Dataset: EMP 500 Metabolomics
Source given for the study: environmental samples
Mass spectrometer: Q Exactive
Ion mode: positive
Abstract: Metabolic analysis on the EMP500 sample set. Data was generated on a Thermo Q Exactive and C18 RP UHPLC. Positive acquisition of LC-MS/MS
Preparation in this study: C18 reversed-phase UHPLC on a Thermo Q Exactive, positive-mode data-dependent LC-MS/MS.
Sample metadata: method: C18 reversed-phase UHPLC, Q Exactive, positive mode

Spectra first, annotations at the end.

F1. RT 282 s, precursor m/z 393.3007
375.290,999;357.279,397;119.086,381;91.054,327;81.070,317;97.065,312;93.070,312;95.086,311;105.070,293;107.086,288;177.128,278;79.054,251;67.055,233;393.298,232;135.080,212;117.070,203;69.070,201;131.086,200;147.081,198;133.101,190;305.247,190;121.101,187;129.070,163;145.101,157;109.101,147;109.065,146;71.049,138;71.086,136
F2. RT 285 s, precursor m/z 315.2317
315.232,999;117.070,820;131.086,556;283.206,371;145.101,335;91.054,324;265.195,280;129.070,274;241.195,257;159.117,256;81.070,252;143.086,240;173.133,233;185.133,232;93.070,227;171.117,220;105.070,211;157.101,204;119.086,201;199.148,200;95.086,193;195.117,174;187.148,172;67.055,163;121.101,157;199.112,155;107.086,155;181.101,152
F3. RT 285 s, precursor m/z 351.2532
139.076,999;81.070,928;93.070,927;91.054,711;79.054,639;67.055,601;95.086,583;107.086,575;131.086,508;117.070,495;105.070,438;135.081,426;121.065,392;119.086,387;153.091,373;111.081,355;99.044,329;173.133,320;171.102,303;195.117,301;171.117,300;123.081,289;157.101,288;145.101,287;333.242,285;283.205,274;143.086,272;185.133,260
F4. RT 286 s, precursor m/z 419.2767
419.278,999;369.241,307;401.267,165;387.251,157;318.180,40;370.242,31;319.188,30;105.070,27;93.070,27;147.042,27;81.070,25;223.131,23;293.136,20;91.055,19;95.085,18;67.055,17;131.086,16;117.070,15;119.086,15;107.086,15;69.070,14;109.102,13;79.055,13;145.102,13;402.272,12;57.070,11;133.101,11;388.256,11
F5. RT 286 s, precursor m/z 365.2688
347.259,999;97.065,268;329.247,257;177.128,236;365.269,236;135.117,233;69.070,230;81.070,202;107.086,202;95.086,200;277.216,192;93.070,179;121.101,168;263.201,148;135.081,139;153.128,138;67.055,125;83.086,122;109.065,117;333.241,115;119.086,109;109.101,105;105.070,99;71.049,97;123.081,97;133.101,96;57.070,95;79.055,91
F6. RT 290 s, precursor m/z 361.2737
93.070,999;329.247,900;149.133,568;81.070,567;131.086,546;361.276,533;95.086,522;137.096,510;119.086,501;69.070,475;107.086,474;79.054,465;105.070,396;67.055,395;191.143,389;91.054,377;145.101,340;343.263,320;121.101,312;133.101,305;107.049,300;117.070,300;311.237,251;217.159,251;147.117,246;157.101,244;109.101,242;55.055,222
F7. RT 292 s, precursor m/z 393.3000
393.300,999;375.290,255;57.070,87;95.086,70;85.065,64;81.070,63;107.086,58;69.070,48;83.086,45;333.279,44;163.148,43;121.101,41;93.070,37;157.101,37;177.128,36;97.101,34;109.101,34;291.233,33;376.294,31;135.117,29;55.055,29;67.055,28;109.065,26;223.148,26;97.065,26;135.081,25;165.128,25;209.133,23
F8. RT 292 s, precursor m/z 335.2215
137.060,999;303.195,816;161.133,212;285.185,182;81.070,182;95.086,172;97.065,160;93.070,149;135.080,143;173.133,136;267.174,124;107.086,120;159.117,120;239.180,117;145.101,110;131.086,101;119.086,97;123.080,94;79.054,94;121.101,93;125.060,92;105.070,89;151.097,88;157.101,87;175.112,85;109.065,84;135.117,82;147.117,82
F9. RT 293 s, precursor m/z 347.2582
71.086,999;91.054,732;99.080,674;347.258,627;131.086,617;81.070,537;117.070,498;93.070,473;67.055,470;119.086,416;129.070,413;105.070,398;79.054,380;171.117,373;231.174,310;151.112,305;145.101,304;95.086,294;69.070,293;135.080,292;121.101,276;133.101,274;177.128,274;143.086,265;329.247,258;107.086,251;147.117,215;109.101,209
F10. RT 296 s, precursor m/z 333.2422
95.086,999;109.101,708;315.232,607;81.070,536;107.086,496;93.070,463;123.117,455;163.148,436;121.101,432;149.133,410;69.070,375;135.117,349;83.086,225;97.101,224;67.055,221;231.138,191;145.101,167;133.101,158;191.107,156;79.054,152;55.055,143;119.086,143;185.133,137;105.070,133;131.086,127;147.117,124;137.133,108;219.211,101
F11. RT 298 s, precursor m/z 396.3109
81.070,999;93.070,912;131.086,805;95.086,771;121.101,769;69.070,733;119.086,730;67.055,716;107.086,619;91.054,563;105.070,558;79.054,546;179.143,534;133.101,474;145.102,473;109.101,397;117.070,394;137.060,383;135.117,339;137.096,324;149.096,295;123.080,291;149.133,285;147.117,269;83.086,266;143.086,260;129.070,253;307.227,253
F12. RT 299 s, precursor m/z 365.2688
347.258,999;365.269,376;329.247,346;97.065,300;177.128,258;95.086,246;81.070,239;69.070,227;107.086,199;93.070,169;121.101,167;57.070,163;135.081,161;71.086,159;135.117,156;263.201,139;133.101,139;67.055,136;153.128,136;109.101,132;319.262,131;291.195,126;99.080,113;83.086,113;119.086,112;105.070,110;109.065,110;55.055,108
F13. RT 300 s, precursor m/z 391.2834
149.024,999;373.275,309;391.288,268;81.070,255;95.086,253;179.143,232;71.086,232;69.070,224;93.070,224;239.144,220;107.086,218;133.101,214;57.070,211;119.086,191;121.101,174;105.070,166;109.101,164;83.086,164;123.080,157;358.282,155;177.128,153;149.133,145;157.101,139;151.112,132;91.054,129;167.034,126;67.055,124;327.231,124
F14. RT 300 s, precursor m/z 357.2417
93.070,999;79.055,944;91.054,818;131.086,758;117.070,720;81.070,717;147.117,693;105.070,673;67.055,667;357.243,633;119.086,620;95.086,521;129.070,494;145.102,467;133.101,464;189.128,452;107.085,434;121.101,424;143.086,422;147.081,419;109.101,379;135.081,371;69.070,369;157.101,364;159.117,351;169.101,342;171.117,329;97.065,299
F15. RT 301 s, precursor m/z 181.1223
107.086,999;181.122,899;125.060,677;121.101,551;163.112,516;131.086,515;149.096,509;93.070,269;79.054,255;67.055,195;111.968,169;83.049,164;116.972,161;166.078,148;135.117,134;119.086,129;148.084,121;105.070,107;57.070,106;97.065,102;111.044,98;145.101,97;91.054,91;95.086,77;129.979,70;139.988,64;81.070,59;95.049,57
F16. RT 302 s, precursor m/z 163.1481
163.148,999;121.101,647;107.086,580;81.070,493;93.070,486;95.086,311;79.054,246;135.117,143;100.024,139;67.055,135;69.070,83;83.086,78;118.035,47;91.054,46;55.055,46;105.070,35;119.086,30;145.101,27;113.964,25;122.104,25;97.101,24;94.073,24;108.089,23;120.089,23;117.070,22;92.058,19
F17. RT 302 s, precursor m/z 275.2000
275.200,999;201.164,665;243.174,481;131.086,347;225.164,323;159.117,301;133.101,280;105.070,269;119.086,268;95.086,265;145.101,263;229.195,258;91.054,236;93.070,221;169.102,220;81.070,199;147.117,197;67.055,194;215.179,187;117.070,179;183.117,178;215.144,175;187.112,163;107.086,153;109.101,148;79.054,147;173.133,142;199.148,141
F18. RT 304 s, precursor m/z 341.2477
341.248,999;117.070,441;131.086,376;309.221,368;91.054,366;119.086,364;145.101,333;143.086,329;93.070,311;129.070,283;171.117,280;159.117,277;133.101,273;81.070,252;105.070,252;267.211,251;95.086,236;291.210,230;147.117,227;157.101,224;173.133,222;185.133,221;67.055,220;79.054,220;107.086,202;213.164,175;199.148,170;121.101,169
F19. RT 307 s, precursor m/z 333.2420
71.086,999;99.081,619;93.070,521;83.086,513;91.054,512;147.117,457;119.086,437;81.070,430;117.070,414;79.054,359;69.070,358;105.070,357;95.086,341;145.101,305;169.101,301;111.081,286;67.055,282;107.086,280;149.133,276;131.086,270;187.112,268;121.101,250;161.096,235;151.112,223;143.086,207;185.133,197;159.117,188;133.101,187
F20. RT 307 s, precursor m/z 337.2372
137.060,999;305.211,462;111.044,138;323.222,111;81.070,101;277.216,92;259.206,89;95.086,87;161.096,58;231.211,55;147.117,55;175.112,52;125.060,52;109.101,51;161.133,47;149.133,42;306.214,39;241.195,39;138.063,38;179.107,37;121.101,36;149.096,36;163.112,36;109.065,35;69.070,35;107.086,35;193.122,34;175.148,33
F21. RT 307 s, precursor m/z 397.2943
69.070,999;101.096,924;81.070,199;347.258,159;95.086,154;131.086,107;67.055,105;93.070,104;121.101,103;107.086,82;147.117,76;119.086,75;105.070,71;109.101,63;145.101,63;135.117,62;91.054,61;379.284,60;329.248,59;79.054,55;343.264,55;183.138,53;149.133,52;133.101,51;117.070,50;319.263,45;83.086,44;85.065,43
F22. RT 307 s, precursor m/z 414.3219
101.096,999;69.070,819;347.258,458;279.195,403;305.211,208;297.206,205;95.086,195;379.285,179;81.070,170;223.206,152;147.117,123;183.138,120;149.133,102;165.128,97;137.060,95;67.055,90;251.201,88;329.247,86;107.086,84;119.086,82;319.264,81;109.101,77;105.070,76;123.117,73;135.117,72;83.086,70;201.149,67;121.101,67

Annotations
F1 (393.3007): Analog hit: alprostadil | CCCCCC(O)C=CC1C(O)CC(=O)C1CCCCCCC(=O)O | [M+H-H2O]+ | delta +56.0626 | +C4H8. That gives C24H41O4+. The scaffold is a hypothesis.
Peaks:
- 67.055: C5H7+
- 69.070: C5H9+
- 79.054: C6H7+
- 81.070: C6H9+
- 91.054: C7H7+
- 93.070: C7H9+
- 95.086: C7H11+
- 105.070: C8H9+
- 107.086: C8H11+
- 109.065: C7H9O+
- 109.101: C8H13+
- 117.070: C9H9+
- 119.086: C9H11+
- 129.070: C10H9+
- 147.081: C10H11O+
- 177.128: C12H17O+
- 357.279: C24H37O2+ (2 H2O lost)
- 375.290: C24H39O3+ (H2O lost)
- 393.298: C24H41O4+ (precursor)
F2 (315.2317): Composition C21H31O2+; not identified further.
Peaks:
- 67.055: C5H7+
- 81.070: C6H9+
- 91.054: C7H7+
- 93.070: C7H9+
- 95.086: C7H11+
- 105.070: C8H9+
- 107.086: C8H11+
- 117.070: C9H9+
- 119.086: C9H11+
- 129.070: C10H9+
- 143.086: C11H11+
- 157.101: C12H13+
- 159.117: C12H15+
- 171.117: C13H15+
- 173.133: C13H17+
- 185.133: C14H17+
- 187.148: C14H19+
- 199.112: C14H15O+
- 199.148: C15H19+
- 241.195: C18H25+ (C3H6O2 lost)
- 265.195: C20H25+ (CH6O2 lost)
- 283.206: C20H27O+ (CH4O lost)
- 315.232: C21H31O2+ (precursor)
F3 (351.2532): Ion C21H35O4+, likely [M+H]+ of C21H34O4; structure open.
Possible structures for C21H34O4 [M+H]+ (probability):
- Tetrahydrocorticosterone, CC12CC(O)C3C(CCC4CC(O)CCC43C)C1CCC2C(=O)CO (23%)
- not listed (77%)
Peaks:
- 67.055: C5H7+
- 79.054: C6H7+
- 81.070: C6H9+
- 91.054: C7H7+
- 93.070: C7H9+
- 95.086: C7H11+
- 99.044: C5H7O2+
- 105.070: C8H9+
- 107.086: C8H11+
- 111.081: C7H11O+
- 117.070: C9H9+
- 119.086: C9H11+
- 121.065: C8H9O+
- 123.081: C8H11O+
- 135.081: C9H11O+
- 139.076: C8H11O2+
- 143.086: C11H11+
- 153.091: C9H13O2+
- 157.101: C12H13+
- 171.102: C9H15O3+
- 171.117: C13H15+
- 173.133: C13H17+
- 185.133: C14H17+
- 283.205: C20H27O+ (CH8O3 lost)
- 333.242: C21H33O3+ (H2O lost)
F4 (419.2767): Ion C23H40NaO5+, likely [M+Na]+ of C23H40O5; structure open. Class: Fatty Acyls.
Peaks:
- 67.055: C5H7+
- 69.070: C5H9+
- 79.055: C6H7+
- 81.070: C6H9+
- 91.055: C7H7+
- 93.070: C7H9+
- 95.085: C7H11+
- 105.070: C8H9+
- 107.086: C8H11+
- 109.102: C8H13+
- 117.070: C9H9+
- 119.086: C9H11+
- 147.042: C7H8NaO2+
- 223.131: C11H20NaO3+
- 293.136: C14H22NaO5+
- 318.180: C17H27NaO4+•
- 319.188: C17H28NaO4+
- 387.251: C22H36NaO4+ (CH4O lost)
- 401.267: C23H38NaO4+ (H2O lost)
- 419.278: C23H40NaO5+ (precursor)
F5 (365.2688): Ion C22H37O4+, likely [M+H]+ of C22H36O4; structure open.
Peaks:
- 57.070: C4H9+
- 67.055: C5H7+
- 69.070: C5H9+
- 71.049: C4H7O+
- 79.055: C6H7+
- 81.070: C6H9+
- 83.086: C6H11+
- 93.070: C7H9+
- 95.086: C7H11+
- 97.065: C6H9O+
- 105.070: C8H9+
- 107.086: C8H11+
- 109.065: C7H9O+
- 109.101: C8H13+
- 119.086: C9H11+
- 123.081: C8H11O+
- 135.081: C9H11O+
- 135.117: C10H15+
- 153.128: C10H17O+
- 177.128: C12H17O+
- 263.201: C17H27O2+
- 277.216: C18H29O2+ (C4H8O2 lost)
- 329.247: C22H33O2+ (2 H2O lost)
- 333.241: C21H33O3+ (CH4O lost)
- 347.259: C22H35O3+ (H2O lost)
- 365.269: C22H37O4+ (precursor)
F6 (361.2737): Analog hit: FA 20:4;O | [M+H-H2O]+ | delta +58.0419 | +C3H6O. Ion formula C23H37O3+. The formula is firmer than the structure.
Peaks:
- 55.055: C4H7+
- 67.055: C5H7+
- 69.070: C5H9+
- 79.054: C6H7+
- 81.070: C6H9+
- 91.054: C7H7+
- 93.070: C7H9+
- 95.086: C7H11+
- 105.070: C8H9+
- 107.086: C8H11+
- 109.101: C8H13+
- 117.070: C9H9+
- 119.086: C9H11+
- 137.096: C9H13O+
- 147.117: C11H15+
- 149.133: C11H17+
- 157.101: C12H13+
- 191.143: C13H19O+
- 217.159: C15H21O+
- 343.263: C23H35O2+ (H2O lost)
- 361.276: C23H37O3+ (precursor)
F7 (393.3000): Composition C24H41O4+; not identified further.
Peaks:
- 55.055: C4H7+
- 57.070: C4H9+
- 67.055: C5H7+
- 69.070: C5H9+
- 81.070: C6H9+
- 83.086: C6H11+
- 85.065: C5H9O+
- 93.070: C7H9+
- 95.086: C7H11+
- 97.065: C6H9O+
- 97.101: C7H13+
- 107.086: C8H11+
- 109.065: C7H9O+
- 109.101: C8H13+
- 135.081: C9H11O+
- 135.117: C10H15+
- 157.101: C12H13+
- 163.148: C12H19+
- 165.128: C11H17O+
- 177.128: C12H17O+
- 209.133: C16H17+
- 291.233: C19H31O2+
- 333.279: C22H37O2+ (C2H4O2 lost)
- 375.290: C24H39O3+ (H2O lost)
- 393.300: C24H41O4+ (precursor)
F8 (335.2215): Ion C20H31O4+, likely [M+H]+ of C20H30O4; structure open.
Peaks:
- 79.054: C6H7+
- 81.070: C6H9+
- 93.070: C7H9+
- 95.086: C7H11+
- 97.065: C6H9O+
- 105.070: C8H9+
- 107.086: C8H11+
- 109.065: C7H9O+
- 119.086: C9H11+
- 123.080: C8H11O+
- 125.060: C7H9O2+
- 135.080: C9H11O+
- 135.117: C10H15+
- 137.060: C8H9O2+
- 147.117: C11H15+
- 151.097: C6H15O4+
- 157.101: C12H13+
- 159.117: C12H15+
- 161.133: C12H17+
- 173.133: C13H17+
- 175.112: C12H15O+
- 239.180: C18H23+ (C2H8O4 lost)
- 267.174: C19H23O+ (CH8O3 lost)
- 285.185: C19H25O2+ (CH6O2 lost)
- 303.195: C19H27O3+ (CH4O lost)
F9 (347.2582): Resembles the [M+H]+ spectrum of 7-ethenyl-1,4a,7-trimethyl-6-oxo-2,3,4,8,8a,9,10,10a-octahydrophenanthrene-1-carboxylic acid (C=CC1(C)CC2CCC3C(C)(C(=O)O)CCCC3(C)C2=CC1=O, m/z 317.2111); the precursor differs by +C2H6. Likely C22H34O3, observed as [M+H]+. The link is tentative.
Peaks:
- 67.055: C5H7+
- 69.070: C5H9+
- 79.054: C6H7+
- 81.070: C6H9+
- 91.054: C7H7+
- 93.070: C7H9+
- 95.086: C7H11+
- 99.080: C6H11O+
- 105.070: C8H9+
- 107.086: C8H11+
- 109.101: C8H13+
- 117.070: C9H9+
- 119.086: C9H11+
- 129.070: C10H9+
- 135.080: C9H11O+
- 143.086: C11H11+
- 147.117: C11H15+
- 151.112: C10H15O+
- 171.117: C13H15+
- 177.128: C12H17O+
- 347.258: C22H35O3+ (precursor)
F10 (333.2422): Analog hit: FA 20:3 | [M+H-H2O]+ | delta +43.9898 | +CO2. Ion formula C21H33O3+. Probably a carboxyl group added; the site is not known. The scaffold is a hypothesis.
Peaks:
- 55.055: C4H7+
- 67.055: C5H7+
- 69.070: C5H9+
- 79.054: C6H7+
- 81.070: C6H9+
- 83.086: C6H11+
- 93.070: C7H9+
- 95.086: C7H11+
- 97.101: C7H13+
- 105.070: C8H9+
- 107.086: C8H11+
- 109.101: C8H13+
- 119.086: C9H11+
- 123.117: C9H15+
- 135.117: C10H15+
- 137.133: C10H17+
- 147.117: C11H15+
- 149.133: C11H17+
- 163.148: C12H19+
- 191.107: C12H15O2+
- 231.138: C15H19O2+
- 315.232: C21H31O2+ (H2O lost)
F11 (396.3109): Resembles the [M+NH4]+ spectrum of 14-hydroxy-14-(hydroxymethyl)-5,9-dimethyltetracyclo[11.2.1.0,.0,]hexadecane-5-carboxylic acid (CC1(C(=O)O)CCCC2(C)C3CCC4CC3(CCC12)CC4(O)CO, m/z 354.2639); the precursor differs by +C3H6. Formula C23H38O4, [M+NH4]+. The link is tentative.
Peaks:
- 67.055: C5H7+
- 69.070: C5H9+
- 79.054: C6H7+
- 81.070: C6H9+
- 83.086: C6H11+
- 91.054: C7H7+
- 93.070: C7H9+
- 95.086: C7H11+
- 105.070: C8H9+
- 107.086: C8H11+
- 109.101: C8H13+
- 117.070: C9H9+
- 119.086: C9H11+
- 123.080: C8H11O+
- 129.070: C10H9+
- 135.117: C10H15+
- 137.096: C9H13O+
- 143.086: C11H11+
- 147.117: C11H15+
- 149.133: C11H17+
F12 (365.2688): Ion C22H37O4+, likely [M+H]+ of C22H36O4; structure open.
Peaks:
- 55.055: C4H7+
- 57.070: C4H9+
- 67.055: C5H7+
- 69.070: C5H9+
- 71.086: C5H11+
- 81.070: C6H9+
- 83.086: C6H11+
- 93.070: C7H9+
- 95.086: C7H11+
- 97.065: C6H9O+
- 99.080: C6H11O+
- 105.070: C8H9+
- 107.086: C8H11+
- 109.065: C7H9O+
- 109.101: C8H13+
- 119.086: C9H11+
- 135.081: C9H11O+
- 135.117: C10H15+
- 153.128: C10H17O+
- 177.128: C12H17O+
- 263.201: C17H27O2+
- 291.195: C18H27O3+ (C4H10O lost)
- 319.262: C21H35O2+ (CH2O2 lost)
- 329.247: C22H33O2+ (2 H2O lost)
- 347.258: C22H35O3+ (H2O lost)
- 365.269: C22H37O4+ (precursor)
F13 (391.2834): Best ion formula, uncertain: C24H39O4+.
Peaks:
- 57.070: C4H9+
- 67.055: C5H7+
- 69.070: C5H9+
- 71.086: C5H11+
- 81.070: C6H9+
- 83.086: C6H11+
- 91.054: C7H7+
- 93.070: C7H9+
- 95.086: C7H11+
- 105.070: C8H9+
- 107.086: C8H11+
- 109.101: C8H13+
- 119.086: C9H11+
- 123.080: C8H11O+
- 149.024: C8H5O3+
- 149.133: C11H17+
- 151.112: C10H15O+
- 157.101: C12H13+
- 167.034: C8H7O4+
- 177.128: C12H17O+
- 179.143: C12H19O+
- 327.231: C22H31O2+ (C2H8O2 lost)
- 373.275: C24H37O3+ (H2O lost)
- 391.288: C24H39O4+ (precursor)
F14 (357.2417): Composition C23H33O3+; not identified further.
Peaks:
- 67.055: C5H7+
- 69.070: C5H9+
- 79.055: C6H7+
- 81.070: C6H9+
- 91.054: C7H7+
- 93.070: C7H9+
- 95.086: C7H11+
- 97.065: C6H9O+
- 105.070: C8H9+
- 107.085: C8H11+
- 109.101: C8H13+
- 117.070: C9H9+
- 119.086: C9H11+
- 129.070: C10H9+
- 135.081: C9H11O+
- 143.086: C11H11+
- 147.081: C10H11O+
- 147.117: C11H15+
- 157.101: C12H13+
- 159.117: C12H15+
- 169.101: C13H13+
- 171.117: C13H15+
- 189.128: C13H17O+
- 357.243: C23H33O3+ (precursor)
F15 (181.1223): Composition C11H17O2+; not identified further.
Peaks:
- 57.070: C4H9+
- 67.055: C5H7+
- 79.054: C6H7+
- 81.070: C6H9+
- 83.049: C5H7O+ (C6H10O lost)
- 91.054: C7H7+ (C4H10O2 lost)
- 93.070: C7H9+ (C4H8O2 lost)
- 95.049: C6H7O+ (C5H10O lost)
- 95.086: C7H11+ (C4H6O2 lost)
- 97.065: C6H9O+ (C5H8O lost)
- 105.070: C8H9+ (C3H8O2 lost)
- 107.086: C8H11+ (C3H6O2 lost)
- 111.044: C6H7O2+ (C5H10 lost)
- 119.086: C9H11+ (C2H6O2 lost)
- 125.060: C7H9O2+ (C4H8 lost)
- 135.117: C10H15+ (CH2O2 lost)
- 149.096: C10H13O+ (CH4O lost)
- 163.112: C11H15O+ (H2O lost)
- 181.122: C11H17O2+ (precursor)
F16 (163.1481): Composition C12H19+; not identified further.
Peaks:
- 55.055: C4H7+
- 67.055: C5H7+ (C7H12 lost)
- 69.070: C5H9+ (C7H10 lost)
- 79.054: C6H7+ (C6H12 lost)
- 81.070: C6H9+ (C6H10 lost)
- 83.086: C6H11+ (C6H8 lost)
- 91.054: C7H7+ (C5H12 lost)
- 93.070: C7H9+ (C5H10 lost)
- 95.086: C7H11+ (C5H8 lost)
- 105.070: C8H9+ (C4H10 lost)
- 107.086: C8H11+ (C4H8 lost)
- 119.086: C9H11+ (C3H8 lost)
- 135.117: C10H15+ (C2H4 lost)
- 163.148: C12H19+ (precursor)
F17 (275.2000): Composition C18H27O2+; not identified further.
Peaks:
- 67.055: C5H7+
- 79.054: C6H7+
- 81.070: C6H9+
- 91.054: C7H7+
- 93.070: C7H9+
- 95.086: C7H11+
- 105.070: C8H9+
- 107.086: C8H11+
- 109.101: C8H13+
- 117.070: C9H9+
- 119.086: C9H11+
- 147.117: C11H15+
- 159.117: C12H15+
- 173.133: C13H17+
- 187.112: C13H15O+ (C5H12O lost)
- 199.148: C15H19+ (C3H8O2 lost)
- 201.164: C15H21+ (C3H6O2 lost)
- 215.144: C15H19O+ (C3H8O lost)
- 215.179: C16H23+ (C2H4O2 lost)
- 225.164: C17H21+ (CH6O2 lost)
- 229.195: C17H25+ (CH2O2 lost)
- 243.174: C17H23O+ (CH4O lost)
- 275.200: C18H27O2+ (precursor)
F18 (341.2477): Composition C23H33O2+; not identified further.
Peaks:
- 67.055: C5H7+
- 79.054: C6H7+
- 81.070: C6H9+
- 91.054: C7H7+
- 93.070: C7H9+
- 95.086: C7H11+
- 105.070: C8H9+
- 107.086: C8H11+
- 117.070: C9H9+
- 119.086: C9H11+
- 129.070: C10H9+
- 143.086: C11H11+
- 147.117: C11H15+
- 157.101: C12H13+
- 159.117: C12H15+
- 171.117: C13H15+
- 173.133: C13H17+
- 185.133: C14H17+
- 199.148: C15H19+
- 213.164: C16H21+
- 267.211: C20H27+ (C3H6O2 lost)
- 291.210: C22H27+ (CH6O2 lost)
- 309.221: C22H29O+ (CH4O lost)
- 341.248: C23H33O2+ (precursor)
F19 (333.2420): Composition C21H33O3+; not identified further.
Peaks:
- 67.055: C5H7+
- 69.070: C5H9+
- 71.086: C5H11+
- 79.054: C6H7+
- 81.070: C6H9+
- 83.086: C6H11+
- 91.054: C7H7+
- 93.070: C7H9+
- 95.086: C7H11+
- 99.081: C6H11O+
- 105.070: C8H9+
- 107.086: C8H11+
- 111.081: C7H11O+
- 117.070: C9H9+
- 119.086: C9H11+
- 143.086: C11H11+
- 147.117: C11H15+
- 149.133: C11H17+
- 151.112: C10H15O+
- 159.117: C12H15+
- 161.096: C11H13O+
- 169.101: C13H13+
- 185.133: C14H17+
- 187.112: C13H15O+
F20 (337.2372): Ion C20H33O4+, likely [M+H]+ of C20H32O4; structure open.
Peaks:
- 81.070: C6H9+
- 95.086: C7H11+
- 109.101: C8H13+
- 111.044: C6H7O2+
- 125.060: C7H9O2+
- 137.060: C8H9O2+
- 147.117: C11H15+
- 149.133: C11H17+
- 161.096: C11H13O+
- 161.133: C12H17+
- 175.112: C12H15O+
- 231.211: C17H27+
- 259.206: C18H27O+ (C2H6O3 lost)
- 277.216: C18H29O2+ (C2H4O2 lost)
- 305.211: C19H29O3+ (CH4O lost)
- 323.222: C19H31O4+ (CH2 lost)
F21 (397.2943): Ion C23H41O5+, likely [M+H]+ of C23H40O5; structure open.
Peaks:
- 67.055: C5H7+
- 69.070: C5H9+
- 79.054: C6H7+
- 81.070: C6H9+
- 83.086: C6H11+
- 85.065: C5H9O+
- 91.054: C7H7+
- 93.070: C7H9+
- 95.086: C7H11+
- 101.096: C6H13O+
- 105.070: C8H9+
- 107.086: C8H11+
- 109.101: C8H13+
- 117.070: C9H9+
- 119.086: C9H11+
- 135.117: C10H15+
- 147.117: C11H15+
- 149.133: C11H17+
- 183.138: C11H19O2+
- 319.263: C21H35O2+ (C2H6O3 lost)
- 329.248: C22H33O2+ (CH8O3 lost)
- 343.264: C23H35O2+ (3 H2O lost)
- 347.258: C22H35O3+ (CH6O2 lost)
- 379.284: C23H39O4+ (H2O lost)
F22 (414.3219): Ion C23H44NO5+, likely [M+NH4]+ of C23H40O5; structure open.
Peaks:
- 67.055: C5H7+
- 69.070: C5H9+
- 81.070: C6H9+
- 83.086: C6H11+
- 95.086: C7H11+
- 101.096: C6H13O+
- 105.070: C8H9+
- 107.086: C8H11+
- 109.101: C8H13+
- 119.086: C9H11+
- 123.117: C9H15+
- 135.117: C10H15+
- 137.060: C8H9O2+
- 147.117: C11H15+
- 149.133: C11H17+
- 165.128: C11H17O+
- 183.138: C11H19O2+
- 201.149: C11H21O3+
- 223.206: C15H27O+
- 251.201: C16H27O2+
- 297.206: C17H29O4+
- 319.264: C21H35O2+ (C2H9NO3 lost)
- 329.247: C22H33O2+ (CH11NO3 lost)
- 347.258: C22H35O3+ (CH9NO2 lost)
- 379.285: C23H39O4+ (H2O + NH3 lost)
